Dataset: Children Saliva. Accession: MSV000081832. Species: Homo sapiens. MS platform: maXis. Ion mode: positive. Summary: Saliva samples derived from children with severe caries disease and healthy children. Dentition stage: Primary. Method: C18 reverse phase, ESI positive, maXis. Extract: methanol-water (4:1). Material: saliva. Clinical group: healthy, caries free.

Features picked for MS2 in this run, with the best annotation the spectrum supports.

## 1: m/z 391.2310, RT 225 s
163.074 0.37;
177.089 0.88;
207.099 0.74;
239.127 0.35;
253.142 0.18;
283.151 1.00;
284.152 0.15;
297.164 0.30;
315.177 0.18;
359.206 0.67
Formula C15H30N6O6, ion [M+H]+. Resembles Hexa(methoxymethyl)melamine (COCN(COC)c1nc(N(COC)COC)nc(N(COC)COC)n1) but not peak for peak; possibly an isomer.
Peak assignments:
- 177.089 C7H9N6+
- 207.099 C8H11N6O+
- 283.151 C13H21N3O4+•
- 315.177 C12H23N6O4+
- 359.206 C14H27N6O5+

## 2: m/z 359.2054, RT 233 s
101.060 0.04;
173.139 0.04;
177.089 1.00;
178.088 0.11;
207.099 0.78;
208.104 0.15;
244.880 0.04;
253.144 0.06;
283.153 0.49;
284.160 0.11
Ion formula C14H27N6O5+; adduct and structure open.
Ranked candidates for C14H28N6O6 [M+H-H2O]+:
- COCN(CO)c1nc(N(COC)COC)nc(N(COC)COC)n1: 0.30
- not listed: 0.70
Peak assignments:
- 101.060 C5H9O2+
- 173.139 C7H17N4O+
- 177.089 C7H9N6+
- 207.099 C7H15N2O5+
- 283.153 C13H21N3O4+•
- 284.160 C13H22N3O4+

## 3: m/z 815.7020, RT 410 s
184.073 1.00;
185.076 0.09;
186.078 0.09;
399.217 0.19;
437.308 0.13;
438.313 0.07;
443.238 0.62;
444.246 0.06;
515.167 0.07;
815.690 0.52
Level 3: SM 42:1;O2 | C47H95N2O6P | [M+H]+.
Peak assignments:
- 184.073 C5H15NO4P+
- 815.690 precursor

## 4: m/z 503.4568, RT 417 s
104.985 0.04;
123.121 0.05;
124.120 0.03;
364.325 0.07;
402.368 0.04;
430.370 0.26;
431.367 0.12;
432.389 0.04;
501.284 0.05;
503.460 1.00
No annotation.

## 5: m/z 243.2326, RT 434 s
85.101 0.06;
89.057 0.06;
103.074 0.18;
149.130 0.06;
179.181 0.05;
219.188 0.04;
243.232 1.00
Ion C15H31O2+, likely [M+H]+ of C15H30O2; structure open.
Ranked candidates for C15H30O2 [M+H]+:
- Pentadecanoic acid, CCCCCCCCCCCCCCC(=O)O: 0.11
- Methyl tetradecanoate, CCCCCCCCCCCCCC(=O)OC: 0.09
- Ethyl tridecanoate, CCCCCCCCCCCCC(=O)OCC: 0.08
- not listed: 0.72
Peak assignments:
- 85.101 C6H13+
- 103.074 C5H11O2+
- 243.232 precursor

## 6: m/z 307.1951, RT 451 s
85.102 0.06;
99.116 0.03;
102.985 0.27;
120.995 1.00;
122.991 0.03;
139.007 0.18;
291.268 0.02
Ion C15H31O4S+, likely [M+H]+ of C15H30O4S; structure open. Likely class: Sulfonyls.
Peak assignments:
- 85.102 C6H13+
- 102.985 C3H3O2S+
- 120.995 C3H5O3S+
- 139.007 C3H7O4S+

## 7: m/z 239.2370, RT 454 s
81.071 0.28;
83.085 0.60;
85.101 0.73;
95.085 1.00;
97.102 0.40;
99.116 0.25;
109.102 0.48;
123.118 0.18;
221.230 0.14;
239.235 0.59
Ion formula C16H31O+; adduct and structure open.
Peak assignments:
- 81.071 C6H9+
- 83.085 C6H11+
- 85.101 C6H13+
- 95.085 C7H11+
- 97.102 C7H13+
- 99.116 C7H15+
- 239.235 precursor

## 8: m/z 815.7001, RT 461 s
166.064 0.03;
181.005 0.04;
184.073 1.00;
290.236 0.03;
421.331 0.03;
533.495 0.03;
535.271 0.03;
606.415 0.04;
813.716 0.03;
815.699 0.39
sphingomyelin; SM 42:1;O2; C47H95N2O6P; [M+H]+.
Peak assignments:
- 184.073 C5H15NO4P+
- 815.699 precursor

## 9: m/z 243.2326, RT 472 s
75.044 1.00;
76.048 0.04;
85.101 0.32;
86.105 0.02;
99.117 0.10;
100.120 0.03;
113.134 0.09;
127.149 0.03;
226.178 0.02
Ion formula C15H31O2+; adduct and structure open.
Ranked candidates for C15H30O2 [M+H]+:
- Dodecyl propionate, CCCCCCCCCCCCOC(=O)CC: 0.29
- not listed: 0.71
Peak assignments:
- 75.044 C3H7O2+
- 85.101 C6H13+
- 99.117 C7H15+
